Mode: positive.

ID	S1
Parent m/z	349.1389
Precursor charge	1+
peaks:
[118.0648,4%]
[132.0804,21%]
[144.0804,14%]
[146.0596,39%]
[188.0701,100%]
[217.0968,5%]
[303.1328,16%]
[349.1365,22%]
Likely formula C17H20N2O6 ([M+H]+, ion C17H21N2O6+). Likely class: Carboxylic acids and derivatives. Estimated probability 0.91. RT = 3.0 min.
Peak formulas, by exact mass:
118.0648 = C8H8N+
132.0804 = C9H10N+
144.0804 = C10H10N+
146.0596 = C9H8NO+
188.0701 = C11H10NO2+
217.0968 = C12H13N2O2+
303.1328 = C16H19N2O4+
349.1365 = C17H21N2O6+ precursor

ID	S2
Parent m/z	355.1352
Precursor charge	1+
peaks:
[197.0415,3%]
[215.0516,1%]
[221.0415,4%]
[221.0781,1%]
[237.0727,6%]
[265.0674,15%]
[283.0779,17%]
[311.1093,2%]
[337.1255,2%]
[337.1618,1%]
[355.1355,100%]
Likely formula C15H24O8 ([M+Na]+, ion C15H24NaO8+). Estimated probability 0.92. RT = 3.3 min.
Peak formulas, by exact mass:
197.0415 = C7H10NaO5+
215.0516 = C7H12NaO6+
221.0415 = C9H10NaO5+
221.0781 = C10H14NaO4+
237.0727 = C10H14NaO5+
265.0674 = C11H14NaO6+
283.0779 = C11H16NaO7+
311.1093 = C13H20NaO7+
337.1255 = C15H22NaO7+
355.1355 = C15H24NaO8+ precursor

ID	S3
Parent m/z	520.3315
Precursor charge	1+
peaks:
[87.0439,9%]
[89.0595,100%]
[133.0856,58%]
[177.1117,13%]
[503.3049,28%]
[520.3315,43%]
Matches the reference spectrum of undecaethylene glycol. Formula C22H46O12, ion [M+NH4]+, structure OCCOCCOCCOCCOCCOCCOCCOCCOCCOCCOCCO. RT = 3.1 min.
Peak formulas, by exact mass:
87.0439 = C4H7O2+
89.0595 = C4H9O2+
503.3049 = C22H47O12+
520.3315 = C22H50NO12+ precursor

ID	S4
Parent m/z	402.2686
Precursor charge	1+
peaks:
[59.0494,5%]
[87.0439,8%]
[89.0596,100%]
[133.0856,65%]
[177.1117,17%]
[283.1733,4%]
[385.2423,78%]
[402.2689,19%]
Likely formula C17H36O9 ([M+NH4]+, ion C17H40NO9+). Estimated probability 0.94. RT = 2.8 min.
Peak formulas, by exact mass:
59.0494 = C3H7O+
87.0439 = C4H7O2+
89.0596 = C4H9O2+
385.2423 = C17H37O9+
402.2689 = C17H40NO9+ precursor
Ranked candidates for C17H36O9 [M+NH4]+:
COCCOCCOCCOCCOCCOCCOCCOCCO, p=23%
OCCOCCOCCOCCCOCCOCCOCCOCCO (in silico), p=6%
OCCOCCOCCCOCCOCCOCCOCCOCCO (in silico), p=3%
none of these, p=68%

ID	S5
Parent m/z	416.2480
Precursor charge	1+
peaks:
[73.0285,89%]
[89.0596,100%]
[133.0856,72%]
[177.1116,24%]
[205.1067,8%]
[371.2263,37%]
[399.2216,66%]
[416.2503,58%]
Likely formula C17H34O10 ([M+NH4]+, ion C17H38NO10+). Likely class: Carboxylic acids and derivatives. Estimated probability 0.88. RT = 3.0 min.
Peak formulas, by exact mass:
73.0285 = C3H5O2+
89.0596 = C4H9O2+
205.1067 = C9H17O5+
371.2263 = C16H35O9+
399.2216 = C17H35O10+
416.2503 = C17H38NO10+ precursor
Ranked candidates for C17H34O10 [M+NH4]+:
O=COCCOCCOCCOCCOCCOCCOCCOCCO (in silico), p=21%
none of these, p=79%

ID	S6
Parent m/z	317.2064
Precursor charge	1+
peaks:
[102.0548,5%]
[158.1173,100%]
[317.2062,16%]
Likely formula C15H28N2O5 ([M+H]+, ion C15H29N2O5+). Estimated probability 0.98. RT = 3.2 min.
Peak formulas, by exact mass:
102.0548 = C4H8NO2+
158.1173 = C8H16NO2+
317.2062 = C15H29N2O5+ precursor

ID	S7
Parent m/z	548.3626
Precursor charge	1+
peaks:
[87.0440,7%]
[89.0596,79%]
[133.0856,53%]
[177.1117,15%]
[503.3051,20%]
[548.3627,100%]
Likely formula C24H50O12 ([M+NH4]+, ion C24H54NO12+). Estimated probability 0.94. RT = 3.1 min.
Peak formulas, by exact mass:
87.0440 = C4H7O2+
89.0596 = C4H9O2+
503.3051 = C22H47O12+
548.3627 = C24H54NO12+ precursor
Ranked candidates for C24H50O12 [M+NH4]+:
CCOCCOCCOCCOCCOCCOCCOCCOCCOCCOCCOCCO (in silico), p=13%
none of these, p=87%

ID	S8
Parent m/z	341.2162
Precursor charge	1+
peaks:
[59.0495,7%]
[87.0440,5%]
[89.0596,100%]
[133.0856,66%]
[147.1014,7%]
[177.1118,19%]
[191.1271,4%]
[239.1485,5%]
The ion is C15H33O8+. Likely class: Organooxygen compounds. Estimated probability 0.99. RT = 2.6 min.
Peak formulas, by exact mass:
59.0495 = C3H7O+
87.0440 = C4H7O2+
89.0596 = C4H9O2+
147.1014 = C7H15O3+
191.1271 = C9H19O4+
239.1485 = C10H23O6+

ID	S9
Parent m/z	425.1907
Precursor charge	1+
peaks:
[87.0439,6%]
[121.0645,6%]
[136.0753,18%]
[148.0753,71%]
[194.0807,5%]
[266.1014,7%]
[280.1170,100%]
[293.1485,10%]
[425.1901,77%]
Likely formula C20H28N2O8 ([M+H]+, ion C20H29N2O8+). Likely class: Carboxylic acids and derivatives. Estimated probability 0.89. RT = 3.0 min.
Peak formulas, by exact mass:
87.0439 = C4H7O2+
121.0645 = C8H9O+
136.0753 = C8H10NO+
148.0753 = C9H10NO+
194.0807 = C10H12NO3+
266.1014 = C13H16NO5+
280.1170 = C14H18NO5+
293.1485 = C15H21N2O4+
425.1901 = C20H29N2O8+ precursor

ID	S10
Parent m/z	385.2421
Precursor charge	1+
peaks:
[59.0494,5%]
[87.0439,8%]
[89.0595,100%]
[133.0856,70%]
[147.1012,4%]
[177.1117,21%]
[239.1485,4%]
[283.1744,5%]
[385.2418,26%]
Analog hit: Nonaethylene glycol | OCCOCCOCCOCCOCCOCCOCCOCCOCCO | [M+H]+ | delta -30.0106 | -CH2O. So [M+H]+ of C17H36O9. The scaffold is a hypothesis. May be an in-source fragment of S4. RT = 2.8 min.
Peak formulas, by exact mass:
59.0494 = C3H7O+
87.0439 = C4H7O2+
89.0595 = C4H9O2+
147.1012 = C7H15O3+
239.1485 = C10H23O6+
283.1744 = C12H27O7+
385.2418 = C17H37O9+ precursor

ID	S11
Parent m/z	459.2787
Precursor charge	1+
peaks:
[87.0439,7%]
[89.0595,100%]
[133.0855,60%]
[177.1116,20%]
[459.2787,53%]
[M+H]+ of C20H42O11. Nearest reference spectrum decaethylene glycol, OCCOCCOCCOCCOCCOCCOCCOCCOCCOCCO; the fit is partial, so an isomer is as likely. RT = 2.9 min.
Peak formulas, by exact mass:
87.0439 = C4H7O2+
89.0595 = C4H9O2+
459.2787 = C20H43O11+ precursor

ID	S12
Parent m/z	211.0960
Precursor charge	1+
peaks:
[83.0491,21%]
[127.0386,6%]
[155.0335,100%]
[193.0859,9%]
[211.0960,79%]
The ion is C11H15O4+. Estimated probability 1.00. RT = 2.9 min.
Peak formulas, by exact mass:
83.0491 = C5H7O+
127.0386 = C6H7O3+
155.0335 = C7H7O4+
193.0859 = C11H13O3+
211.0960 = C11H15O4+ precursor

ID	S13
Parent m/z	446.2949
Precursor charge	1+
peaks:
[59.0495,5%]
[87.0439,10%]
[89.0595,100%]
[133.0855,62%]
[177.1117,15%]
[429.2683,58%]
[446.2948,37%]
Likely formula C19H40O10 ([M+NH4]+, ion C19H44NO10+). Estimated probability 0.99. RT = 3.1 min.
Peak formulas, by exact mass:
59.0495 = C3H7O+
87.0439 = C4H7O2+
89.0595 = C4H9O2+
429.2683 = C19H41O10+
446.2948 = C19H44NO10+ precursor
Ranked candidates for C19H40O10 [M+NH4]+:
CC(O)COCCOCCOCCOCCOCCOCCOCCOCCO, p=27%
CC(CO)OCCOCCOCCOCCOCCOCCOCCOCCO (in silico), p=9%
nonaethylene glycol monomethyl ether, COCCOCCOCCOCCOCCOCCOCCOCCOCCO, p=7%
OCCCOCCOCCOCCOCCOCCOCCOCCOCCO (in silico), p=4%
none of these, p=53%

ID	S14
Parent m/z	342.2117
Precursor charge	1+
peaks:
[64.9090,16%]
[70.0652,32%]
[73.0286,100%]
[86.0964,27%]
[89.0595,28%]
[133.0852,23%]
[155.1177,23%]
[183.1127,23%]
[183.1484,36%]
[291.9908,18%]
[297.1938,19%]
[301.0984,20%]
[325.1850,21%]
The ion is C14H32NO8+. Estimated probability 0.99. RT = 2.9 min.
Peak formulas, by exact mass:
73.0286 = C3H5O2+
89.0595 = C4H9O2+
325.1850 = C14H29O8+

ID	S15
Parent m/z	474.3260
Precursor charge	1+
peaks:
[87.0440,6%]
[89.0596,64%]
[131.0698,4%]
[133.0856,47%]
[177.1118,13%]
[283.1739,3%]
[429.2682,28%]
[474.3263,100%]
Likely formula C21H44O10 ([M+NH4]+, ion C21H48NO10+). Estimated probability 0.92. RT = 3.1 min.
Peak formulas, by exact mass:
87.0440 = C4H7O2+
89.0596 = C4H9O2+
131.0698 = C6H11O3+
283.1739 = C12H27O7+
429.2682 = C19H41O10+
474.3263 = C21H48NO10+ precursor
Ranked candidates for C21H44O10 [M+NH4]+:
CCCOCCOCCOCCOCCOCCOCCOCCOCCOCCO, p=10%
CC(O)COC(C)COC(C)COCCOCCOCCOCCOCCOCCO (in silico), p=8%
CC(CO)OCC(C)OCC(C)OCCOCCOCCOCCOCCOCCO (in silico), p=7%
CC(C)OCCOCCOCCOCCOCCOCCOCCOCCOCCO, p=3%
none of these, p=72%

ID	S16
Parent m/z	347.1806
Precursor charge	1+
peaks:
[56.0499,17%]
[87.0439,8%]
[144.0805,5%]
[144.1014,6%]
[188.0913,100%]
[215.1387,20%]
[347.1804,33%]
Likely formula C15H26N2O7 ([M+H]+, ion C15H27N2O7+). Likely class: Carboxylic acids and derivatives. Estimated probability 0.93. RT = 3.0 min.
Peak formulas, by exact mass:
56.0499 = C3H6N+
87.0439 = C4H7O2+
144.0805 = C10H10N+
144.1014 = C7H14NO2+
188.0913 = C8H14NO4+
215.1387 = C10H19N2O3+
347.1804 = C15H27N2O7+ precursor

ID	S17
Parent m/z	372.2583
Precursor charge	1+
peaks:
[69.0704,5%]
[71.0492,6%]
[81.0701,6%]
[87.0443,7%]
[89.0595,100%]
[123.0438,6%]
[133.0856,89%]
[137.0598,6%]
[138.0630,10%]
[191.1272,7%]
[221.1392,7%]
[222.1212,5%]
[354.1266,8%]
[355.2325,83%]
Likely formula C16H34O8 ([M+NH4]+, ion C16H38NO8+). Estimated probability 0.95. RT = 3.1 min.
Peak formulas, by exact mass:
69.0704 = C5H9+
71.0492 = C4H7O+
81.0701 = C6H9+
87.0443 = C4H7O2+
89.0595 = C4H9O2+
123.0438 = C7H7O2+
137.0598 = C8H9O2+
191.1272 = C9H19O4+
355.2325 = C16H35O8+
Ranked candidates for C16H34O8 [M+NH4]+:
COCCOCCOCCOCCOCCOCCOCCOC, p=8%
CC(O)COC(C)COCCOCCOCCOCCOCCO (in silico), p=6%
OCCCOCCOCCOCCOCCOCCOCCCO, p=4%
none of these, p=82%

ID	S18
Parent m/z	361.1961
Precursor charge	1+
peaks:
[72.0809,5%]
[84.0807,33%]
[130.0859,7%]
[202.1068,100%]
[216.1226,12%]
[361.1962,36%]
Likely formula C16H28N2O7 ([M+H]+, ion C16H29N2O7+). Likely class: Carboxylic acids and derivatives. Estimated probability 0.88. RT = 2.6 min.
Peak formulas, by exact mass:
72.0809 = C4H10N+
84.0807 = C5H10N+
130.0859 = C6H12NO2+
202.1068 = C9H16NO4+
216.1226 = C10H18NO4+
361.1962 = C16H29N2O7+ precursor

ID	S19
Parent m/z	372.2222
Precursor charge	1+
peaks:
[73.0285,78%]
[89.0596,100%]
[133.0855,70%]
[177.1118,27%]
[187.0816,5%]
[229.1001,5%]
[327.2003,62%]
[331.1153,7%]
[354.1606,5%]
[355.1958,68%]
Likely formula C15H30O9 ([M+NH4]+, ion C15H34NO9+). Estimated probability 0.98. RT = 2.7 min.
Peak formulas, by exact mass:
73.0285 = C3H5O2+
89.0596 = C4H9O2+
327.2003 = C14H31O8+
355.1958 = C15H31O9+
Ranked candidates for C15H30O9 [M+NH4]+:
O=COCCOCCOCCOCCOCCOCCOCCO (in silico), p=22%
O=C(O)CCOCCOCCOCCOCCOCCOCCO, p=5%
none of these, p=73%

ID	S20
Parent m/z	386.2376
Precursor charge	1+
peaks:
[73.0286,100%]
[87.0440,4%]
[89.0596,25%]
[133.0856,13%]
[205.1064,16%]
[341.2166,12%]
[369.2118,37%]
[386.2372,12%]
Likely formula C16H32O9 ([M+NH4]+, ion C16H36NO9+). Likely class: Carboxylic acids and derivatives. Estimated probability 0.98. RT = 3.2 min.
Peak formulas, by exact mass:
73.0286 = C3H5O2+
87.0440 = C4H7O2+
89.0596 = C4H9O2+
205.1064 = C9H17O5+
341.2166 = C15H33O8+
369.2118 = C16H33O9+
386.2372 = C16H36NO9+ precursor
Ranked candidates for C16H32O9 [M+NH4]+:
COCCOCCOCCOCCOCCOCCOCCOC=O, p=43%
none of these, p=57%

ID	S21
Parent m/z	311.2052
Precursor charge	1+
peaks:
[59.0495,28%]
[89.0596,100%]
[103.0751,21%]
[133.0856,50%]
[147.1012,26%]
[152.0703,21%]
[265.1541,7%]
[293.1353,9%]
Likely formula C14H30O7 ([M+H]+, ion C14H31O7+). Estimated probability 0.97. RT = 2.7 min.
Peak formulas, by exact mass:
59.0495 = C3H7O+
89.0596 = C4H9O2+
103.0751 = C5H11O2+
147.1012 = C7H15O3+
Ranked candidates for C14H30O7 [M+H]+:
CC(O)COC(C)COCCOCCOCCOCCO (in silico), p=8%
CC(CO)OCC(C)OCCOCCOCCOCCO (in silico), p=7%
CC(O)COCCOCCOCCOCCOCC(C)O (in silico), p=3%
none of these, p=82%

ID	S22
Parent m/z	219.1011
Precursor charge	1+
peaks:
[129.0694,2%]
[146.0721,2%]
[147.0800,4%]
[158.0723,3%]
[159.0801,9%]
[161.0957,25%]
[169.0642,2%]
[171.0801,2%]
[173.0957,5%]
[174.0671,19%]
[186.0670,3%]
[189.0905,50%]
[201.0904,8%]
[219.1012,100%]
The ion is C13H15O3+. Estimated probability 1.00. RT = 2.6 min.
Peak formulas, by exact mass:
129.0694 = C10H9+
147.0800 = C10H11O+
159.0801 = C11H11O+
161.0957 = C11H13O+
169.0642 = C12H9O+
171.0801 = C12H11O+
173.0957 = C12H13O+
174.0671 = C11H10O2+•
189.0905 = C12H13O2+
201.0904 = C13H13O2+
219.1012 = C13H15O3+ precursor

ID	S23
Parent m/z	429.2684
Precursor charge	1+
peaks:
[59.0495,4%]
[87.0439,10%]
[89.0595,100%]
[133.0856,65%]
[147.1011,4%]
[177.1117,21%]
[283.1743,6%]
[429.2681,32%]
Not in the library, but it fragments like Nonaethylene glycol (OCCOCCOCCOCCOCCOCCOCCOCCOCCO) offset by +14.0157 = +CH2. Formula C19H40O10, [M+H]+. Likely change: one more CH2 (methylated form or homolog). The formula is firmer than the structure. RT = 3.1 min.
Peak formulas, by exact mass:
87.0439 = C4H7O2+
89.0595 = C4H9O2+
147.1011 = C7H15O3+
283.1743 = C12H27O7+
429.2681 = C19H41O10+ precursor

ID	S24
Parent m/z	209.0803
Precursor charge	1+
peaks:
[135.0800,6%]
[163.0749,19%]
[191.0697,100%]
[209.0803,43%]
Likely formula C11H12O4 ([M+H]+, ion C11H13O4+). Estimated probability 0.94. RT = 2.8 min.
Peak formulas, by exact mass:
135.0800 = C9H11O+
163.0749 = C10H11O2+
191.0697 = C11H11O3+
209.0803 = C11H13O4+ precursor

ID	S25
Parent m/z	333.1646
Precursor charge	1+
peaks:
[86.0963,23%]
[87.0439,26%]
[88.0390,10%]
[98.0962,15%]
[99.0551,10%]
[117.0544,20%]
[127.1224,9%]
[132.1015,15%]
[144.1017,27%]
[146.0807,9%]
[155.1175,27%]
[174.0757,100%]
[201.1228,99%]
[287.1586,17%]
Likely formula C14H24N2O7 ([M+H]+, ion C14H25N2O7+). Estimated probability 0.97. RT = 2.6 min.
Peak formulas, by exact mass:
86.0963 = C5H12N+
87.0439 = C4H7O2+
88.0390 = C3H6NO2+
98.0962 = C6H12N+
99.0551 = C4H7N2O+
117.0544 = C5H9O3+
127.1224 = C7H15N2+
132.1015 = C6H14NO2+
144.1017 = C7H14NO2+
146.0807 = C6H12NO3+
155.1175 = C8H15N2O+
174.0757 = C7H12NO4+
201.1228 = C9H17N2O3+
287.1586 = C13H23N2O5+

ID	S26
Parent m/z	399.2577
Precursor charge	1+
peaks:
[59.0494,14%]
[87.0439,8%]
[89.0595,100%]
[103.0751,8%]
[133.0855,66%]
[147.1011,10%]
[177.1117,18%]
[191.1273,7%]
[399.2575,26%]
The ion is C18H39O9+. Likely class: Organooxygen compounds. Estimated probability 0.99. RT = 3.2 min.
Peak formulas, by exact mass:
59.0494 = C3H7O+
87.0439 = C4H7O2+
89.0595 = C4H9O2+
103.0751 = C5H11O2+
147.1011 = C7H15O3+
191.1273 = C9H19O4+
399.2575 = C18H39O9+ precursor

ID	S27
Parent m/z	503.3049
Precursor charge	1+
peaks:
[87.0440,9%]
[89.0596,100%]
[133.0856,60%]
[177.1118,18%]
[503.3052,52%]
Neutral formula C22H46O12 ([M+H]+); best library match undecaethylene glycol, SMILES OCCOCCOCCOCCOCCOCCOCCOCCOCCOCCOCCO. Stereochemistry is not determined. RT = 3.1 min.
Peak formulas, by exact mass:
87.0440 = C4H7O2+
89.0596 = C4H9O2+
503.3052 = C22H47O12+ precursor

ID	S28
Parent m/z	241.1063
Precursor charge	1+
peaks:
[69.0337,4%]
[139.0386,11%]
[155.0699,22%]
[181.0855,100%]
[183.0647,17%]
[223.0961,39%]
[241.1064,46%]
Likely formula C12H16O5 ([M+H]+, ion C12H17O5+). Estimated probability 0.99. RT = 2.7 min.
Peak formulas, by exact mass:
69.0337 = C4H5O+
139.0386 = C7H7O3+
155.0699 = C8H11O3+
181.0855 = C10H13O3+
183.0647 = C9H11O4+
223.0961 = C12H15O4+
241.1064 = C12H17O5+ precursor

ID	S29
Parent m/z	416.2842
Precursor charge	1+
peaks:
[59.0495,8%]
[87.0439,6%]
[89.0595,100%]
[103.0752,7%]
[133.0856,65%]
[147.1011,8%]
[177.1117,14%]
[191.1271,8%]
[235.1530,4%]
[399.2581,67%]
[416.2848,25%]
Likely formula C18H38O9 ([M+NH4]+, ion C18H42NO9+). Estimated probability 0.98. RT = 3.2 min.
Peak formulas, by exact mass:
59.0495 = C3H7O+
87.0439 = C4H7O2+
89.0595 = C4H9O2+
103.0752 = C5H11O2+
147.1011 = C7H15O3+
191.1271 = C9H19O4+
399.2581 = C18H39O9+
416.2848 = C18H42NO9+ precursor
Ranked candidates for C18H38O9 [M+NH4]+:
CC(O)COC(C)COCCOCCOCCOCCOCCOCCO (in silico), p=13%
COCCOCCOCCOCCOCCOCCOCCOCCCO, p=5%
COCCOCCOCCOCCOCCOCCOCCOCCOC, p=5%
CC(CO)OCC(C)OCCOCCOCCOCCOCCOCCO (in silico), p=3%
none of these, p=74%

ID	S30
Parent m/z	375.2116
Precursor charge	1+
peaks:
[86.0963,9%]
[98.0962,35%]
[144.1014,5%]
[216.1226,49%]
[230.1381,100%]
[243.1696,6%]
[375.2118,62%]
Likely formula C17H30N2O7 ([M+H]+, ion C17H31N2O7+). Estimated probability 0.96. RT = 3.2 min.
Peak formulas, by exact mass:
86.0963 = C5H12N+
98.0962 = C6H12N+
144.1014 = C7H14NO2+
216.1226 = C10H18NO4+
230.1381 = C11H20NO4+
243.1696 = C12H23N2O3+
375.2118 = C17H31N2O7+ precursor

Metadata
The study covers: Phaeomoniella chlamydospora, Phaeoacremonium aleophilum, Eutypa lata
MS platform: Q Exactive
Sample: material: fungal culture extract
Study: Fungal Siderophores
Accession: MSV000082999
